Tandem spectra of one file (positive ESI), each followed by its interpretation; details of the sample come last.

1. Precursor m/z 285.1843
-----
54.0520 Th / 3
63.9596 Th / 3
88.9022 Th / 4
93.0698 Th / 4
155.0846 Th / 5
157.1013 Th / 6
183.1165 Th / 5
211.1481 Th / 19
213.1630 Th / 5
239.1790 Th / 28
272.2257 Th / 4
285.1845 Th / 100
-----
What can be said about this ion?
Composition C19H25O2+; not identified further. RT 3.9 min.
Peaks: 285.1845 C19H25O2+ precursor; 239.1790 C18H23+ (CH2O2 lost); 213.1630 C16H21+ (C3H4O2 lost); 211.1481 C16H19+ (C3H6O2 lost); 183.1165 C14H15+; 157.1013 C12H13+; 155.0846 C12H11+; 93.0698 C7H9+

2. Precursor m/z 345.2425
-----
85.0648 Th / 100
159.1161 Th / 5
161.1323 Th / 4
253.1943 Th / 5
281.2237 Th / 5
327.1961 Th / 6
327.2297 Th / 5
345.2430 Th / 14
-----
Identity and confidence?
Composition C22H33O3+; not identified further. RT 4.0 min.
Peaks: 345.2430 C22H33O3+ precursor; 253.1943 C19H25+ (C3H8O3 lost); 161.1323 C12H17+; 159.1161 C12H15+; 85.0648 C5H9O+
Structure candidates for C22H32O3 [M+H]+, most likely first: Medrysone, CC(=O)C1CCC2C3CC(C)C4=CC(=O)CCC4(C)C3C(O)CC12C, p=0.13; CCOC(=O)C1=CCC2C3CC=C4CC(O)CCC4(C)C3CCC12C, p=0.06; something else, p=0.81

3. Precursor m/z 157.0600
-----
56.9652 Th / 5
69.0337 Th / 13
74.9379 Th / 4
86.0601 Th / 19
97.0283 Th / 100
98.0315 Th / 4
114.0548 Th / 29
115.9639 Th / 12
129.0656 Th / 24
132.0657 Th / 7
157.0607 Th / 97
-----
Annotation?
Composition C6H9N2O3+; not identified further. Likely class: Diazines. Possibly formed in the source. RT 4.0 min.
Peaks: 157.0607 C6H9N2O3+ precursor; 129.0656 C5H9N2O2+ (CO lost); 114.0548 C5H8NO2+ (HNCO lost); 97.0283 C5H5O2+ (CH4N2O lost); 86.0601 C4H8NO+ (C2HNO2 lost); 69.0337 C4H5O+ (C2H4N2O2 lost)

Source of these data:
Organism: Rattus
Mass spectrometer: Q Exactive
Preparation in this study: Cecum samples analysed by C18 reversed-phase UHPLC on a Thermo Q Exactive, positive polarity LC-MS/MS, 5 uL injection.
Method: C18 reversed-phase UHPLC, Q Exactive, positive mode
Material: cecum
Data set: SEED - Rat Cecum
MassIVE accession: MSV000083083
